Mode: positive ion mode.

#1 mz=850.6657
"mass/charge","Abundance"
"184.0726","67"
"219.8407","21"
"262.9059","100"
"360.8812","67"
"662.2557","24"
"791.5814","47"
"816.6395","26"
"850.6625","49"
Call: ether phosphatidylcholine; PC O-42:5; C50H92NO7P; [M+H]+. Only the total of carbons and double bonds is known.
Peak assignments: 184.0726 C5H15NO4P+ | 816.6395 C50H89O6P+• | 850.6625 precursor

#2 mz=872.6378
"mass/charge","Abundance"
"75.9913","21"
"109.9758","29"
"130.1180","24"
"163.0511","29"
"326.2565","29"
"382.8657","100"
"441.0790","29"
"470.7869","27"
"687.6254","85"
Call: phosphatidylserine; PS 42:2; C48H90NO10P; [M+H]+. Sum composition; the individual chains are not resolved.
Peak assignments: 163.0511 C6H12O3P+ | 687.6254 C45H83O4+ loss of C3H8NO6P

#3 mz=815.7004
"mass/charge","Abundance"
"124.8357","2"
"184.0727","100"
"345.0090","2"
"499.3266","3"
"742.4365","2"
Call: [M+H]+ of SM 42:1;O2, C47H95N2O6P (rule-based lipid annotation). Only the total of carbons and double bonds is known.
Peak assignments: 184.0727 C5H15NO4P+

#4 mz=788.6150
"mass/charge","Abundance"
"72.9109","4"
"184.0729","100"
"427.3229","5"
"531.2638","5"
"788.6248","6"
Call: Ion C44H87NO8P+, likely [M+H]+ of C44H86NO8P; structure open. Estimated probability 0.93.
Peak assignments: 184.0729 C5H15NO4P+

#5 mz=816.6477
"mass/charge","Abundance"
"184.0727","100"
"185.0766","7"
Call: Ion C46H91NO8P+, likely [M+H]+ of C46H90NO8P; structure open. Likely class: Glycerophospholipids. Estimated probability 1.00.
Peak assignments: 184.0727 C5H15NO4P+

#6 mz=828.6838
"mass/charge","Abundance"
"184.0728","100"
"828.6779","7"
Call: Ion C48H95NO7P+, likely [M+H]+ of C48H94NO7P; structure open. Estimated probability 1.00.
Peak assignments: 184.0728 C5H15NO4P+ | 828.6779 precursor

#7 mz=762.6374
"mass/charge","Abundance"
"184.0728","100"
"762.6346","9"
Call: Lipid: PC O-35:0 (C43H88NO7P, [M+H]+).
Peak assignments: 184.0728 C5H15NO4P+ | 762.6346 precursor

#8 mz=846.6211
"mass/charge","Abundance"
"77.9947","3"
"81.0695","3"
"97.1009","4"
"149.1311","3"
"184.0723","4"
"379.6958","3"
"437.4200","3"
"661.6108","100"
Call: Level 3: PS 40:1 | C46H88NO10P | [M+H]+.
Peak assignments: 661.6108 C43H81O4+ loss of C3H8NO6P

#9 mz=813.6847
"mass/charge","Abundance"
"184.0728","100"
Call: Lipid SM 42:2;O2 (C47H93N2O6P, [M+H]+); chains and positions are not fixed. Estimated probability 0.99.
Peak assignments: 184.0728 C5H15NO4P+

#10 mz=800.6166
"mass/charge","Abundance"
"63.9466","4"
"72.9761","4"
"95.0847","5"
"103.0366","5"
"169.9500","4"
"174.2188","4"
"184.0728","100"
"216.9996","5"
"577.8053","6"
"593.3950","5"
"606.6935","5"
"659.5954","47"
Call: Ion formula C45H87NO8P+; adduct and structure open. Estimated probability 0.98.
Peak assignments: 95.0847 C7H11+ | 184.0728 C5H15NO4P+ | 659.5954 C43H79O4+ loss of C2H8NO4P

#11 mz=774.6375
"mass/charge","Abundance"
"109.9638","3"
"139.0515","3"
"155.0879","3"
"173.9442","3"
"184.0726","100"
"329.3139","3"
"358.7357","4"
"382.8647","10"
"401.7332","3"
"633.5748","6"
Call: Lipid: PC O-36:1 (C44H88NO7P, [M+H]+). Only the total of carbons and double bonds is known.
Peak assignments: 184.0726 C5H15NO4P+

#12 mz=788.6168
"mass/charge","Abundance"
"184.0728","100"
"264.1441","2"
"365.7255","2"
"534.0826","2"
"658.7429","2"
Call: Fragments are those of a phosphatidylcholine. Mass fits PC 36:1, C44H86NO8P, as [M+H]+.
Peak assignments: 184.0728 C5H15NO4P+

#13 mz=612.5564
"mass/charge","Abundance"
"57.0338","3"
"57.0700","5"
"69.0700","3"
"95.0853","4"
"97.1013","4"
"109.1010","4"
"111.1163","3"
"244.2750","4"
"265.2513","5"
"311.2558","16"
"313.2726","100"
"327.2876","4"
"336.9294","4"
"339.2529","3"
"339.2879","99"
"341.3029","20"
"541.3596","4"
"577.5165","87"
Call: diacylglycerol; DG 16:0_18:1; C37H70O5; [M+NH4]+. Chain lengths come from the fragments; sn-positions and double-bond positions are open.
Peak assignments: 57.0700 C4H9+ | 95.0853 C7H11+ | 265.2513 C18H33O+ | 311.2558 C19H35O3+ | 313.2726 C19H37O3+ | 339.2879 C21H39O3+ | 341.3029 C21H41O3+ | 577.5165 C37H69O4+ loss of H2O + NH3

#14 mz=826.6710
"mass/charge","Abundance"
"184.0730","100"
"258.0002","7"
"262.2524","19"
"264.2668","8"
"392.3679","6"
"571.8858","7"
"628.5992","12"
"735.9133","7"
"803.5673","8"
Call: Level 3: PC O-40:3 | C48H92NO7P | [M+H]+.
Peak assignments: 184.0730 C5H15NO4P+ | 262.2524 C18H32N+ | 264.2668 C18H34N+ | 628.5992 C42H78NO2+ loss of C6H15O5P

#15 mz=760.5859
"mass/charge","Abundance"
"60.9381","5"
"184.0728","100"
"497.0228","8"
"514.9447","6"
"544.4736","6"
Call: PC 34:1, C42H82NO8P, [M+H]+; phosphatidylcholine by its class-specific fragments.
Peak assignments: 184.0728 C5H15NO4P+

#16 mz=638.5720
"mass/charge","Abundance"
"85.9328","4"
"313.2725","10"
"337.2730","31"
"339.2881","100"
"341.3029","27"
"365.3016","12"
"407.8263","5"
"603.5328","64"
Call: Lipid: DG 18:1_18:1 (C39H72O5, [M+NH4]+).
Peak assignments: 313.2725 C19H37O3+ | 337.2730 C21H37O3+ | 339.2881 C21H39O3+ | 341.3029 C21H41O3+ | 603.5328 C39H71O4+ loss of H2O + NH3

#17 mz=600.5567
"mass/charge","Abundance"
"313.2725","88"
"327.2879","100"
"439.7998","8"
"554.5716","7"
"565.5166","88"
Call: Fragments are those of a diacylglycerol. Mass fits DG 16:0_17:0, C36H70O5, as [M+NH4]+. Branching and the place of the chain on the backbone are not determined.
Peak assignments: 313.2725 C19H37O3+ | 327.2879 C20H39O3+ | 565.5166 C36H69O4+ loss of H2O + NH3

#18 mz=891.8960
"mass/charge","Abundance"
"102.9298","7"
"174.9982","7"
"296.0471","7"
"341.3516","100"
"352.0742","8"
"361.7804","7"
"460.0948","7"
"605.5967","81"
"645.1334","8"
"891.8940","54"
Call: Unknown.

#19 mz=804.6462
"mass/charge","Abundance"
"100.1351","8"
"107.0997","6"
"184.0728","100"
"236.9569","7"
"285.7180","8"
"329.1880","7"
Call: phosphatidylcholine; PC 37:0; C45H90NO8P; [M+H]+. Only the total of carbons and double bonds is known.
Peak assignments: 184.0728 C5H15NO4P+

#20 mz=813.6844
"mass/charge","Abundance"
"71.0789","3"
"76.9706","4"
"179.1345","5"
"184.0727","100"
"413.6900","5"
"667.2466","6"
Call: Fragments are those of a sphingomyelin. Mass fits SM 42:2;O2, C47H93N2O6P, as [M+H]+. Sum composition; the individual chains are not resolved.
Peak assignments: 184.0727 C5H15NO4P+

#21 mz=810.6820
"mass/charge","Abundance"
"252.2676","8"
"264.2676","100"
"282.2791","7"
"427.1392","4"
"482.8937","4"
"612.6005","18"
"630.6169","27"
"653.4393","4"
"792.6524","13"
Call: hexosylceramide; HexCer 18:1;O2/24:1; C48H91NO8; [M+H]+.
Peak assignments: 252.2676 C17H34N+ | 264.2676 C18H34N+ | 282.2791 C18H36NO+ | 630.6169 C42H80NO2+ loss of C6H12O6

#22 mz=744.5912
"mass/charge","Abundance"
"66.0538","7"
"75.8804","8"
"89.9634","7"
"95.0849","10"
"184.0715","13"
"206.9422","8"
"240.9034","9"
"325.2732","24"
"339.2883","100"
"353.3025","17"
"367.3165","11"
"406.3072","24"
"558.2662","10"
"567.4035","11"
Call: Ion C42H83NO7P+, likely [M+H]+ of C42H82NO7P; structure open. Estimated probability 0.91.
Peak assignments: 95.0849 C7H11+ | 184.0715 C9H12O4+• | 325.2732 C20H37O3+ | 339.2883 C21H39O3+ | 353.3025 C22H41O3+

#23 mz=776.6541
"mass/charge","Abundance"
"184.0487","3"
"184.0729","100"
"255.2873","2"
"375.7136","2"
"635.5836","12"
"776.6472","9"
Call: Level 3: PC O-36:0 | C44H90NO7P | [M+H]+. Sum composition; the individual chains are not resolved.
Peak assignments: 184.0729 C5H15NO4P+ | 776.6472 precursor

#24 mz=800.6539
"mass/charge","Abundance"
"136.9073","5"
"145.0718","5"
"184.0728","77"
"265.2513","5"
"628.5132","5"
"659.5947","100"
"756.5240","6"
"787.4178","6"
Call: Lipid: PC O-38:2 (C46H90NO7P, [M+H]+).
Peak assignments: 184.0728 C5H15NO4P+ | 265.2513 C18H33O+ | 659.5947 C43H79O4+ loss of C3H12NO3P

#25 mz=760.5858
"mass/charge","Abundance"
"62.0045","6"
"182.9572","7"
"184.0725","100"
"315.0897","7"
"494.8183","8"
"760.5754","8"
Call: Lipid: PC 34:1 (C42H82NO8P, [M+H]+). Sum composition; the individual chains are not resolved.
Peak assignments: 184.0725 C5H15NO4P+ | 760.5754 precursor

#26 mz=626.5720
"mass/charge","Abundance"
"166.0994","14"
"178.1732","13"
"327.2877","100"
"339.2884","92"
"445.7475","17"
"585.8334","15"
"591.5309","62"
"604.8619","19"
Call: Lipid: DG 17:0_18:1 (C38H72O5, [M+NH4]+). Chain lengths come from the fragments; sn-positions and double-bond positions are open.
Peak assignments: 327.2877 C20H39O3+ | 339.2884 C21H39O3+ | 591.5309 C38H71O4+ loss of H2O + NH3

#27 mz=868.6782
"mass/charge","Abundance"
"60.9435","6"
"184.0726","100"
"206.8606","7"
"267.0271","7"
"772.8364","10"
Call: Fragments are those of a phosphatidylcholine. Mass fits PC 42:3, C50H94NO8P, as [M+H]+. Sum composition; the individual chains are not resolved.
Peak assignments: 184.0726 C5H15NO4P+

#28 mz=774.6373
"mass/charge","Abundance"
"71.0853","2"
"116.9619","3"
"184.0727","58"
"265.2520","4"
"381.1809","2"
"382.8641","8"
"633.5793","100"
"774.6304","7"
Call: Lipid: PC O-36:1 (C44H88NO7P, [M+H]+).
Peak assignments: 184.0727 C5H15NO4P+ | 265.2520 C18H33O+ | 633.5793 C41H77O4+ loss of C3H12NO3P | 774.6304 precursor

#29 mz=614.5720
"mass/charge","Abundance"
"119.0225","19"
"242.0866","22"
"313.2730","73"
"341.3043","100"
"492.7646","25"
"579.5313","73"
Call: Head-group and chain ions give diacylglycerol: DG 16:0_18:0, C37H72O5, [M+NH4]+.
Peak assignments: 313.2730 C19H37O3+ | 341.3043 C21H41O3+ | 579.5313 C37H71O4+ loss of H2O + NH3

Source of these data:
Sample origin: Homo sapiens
Mass spectrometer: Thermo Q Exactive Orbitrap
Preparation in this study: Monophasic extraction of cell plates with butanol-methanol 1:1; reversed-phase Acquity CSH C18 (100 x 2.1 mm, 1.7 um) on Q Exactive Orbitrap, positive mode.
Genotype: THEM6 overexpression
Material: prostate cancer cells
Strain: CWR22res
Extract: butanol-methanol 1:1
Sample: condition: CWR22res_T6_OE
Project: THEM6-mediated lipid remodelling sustains stress resistance in cancer (Part 3)
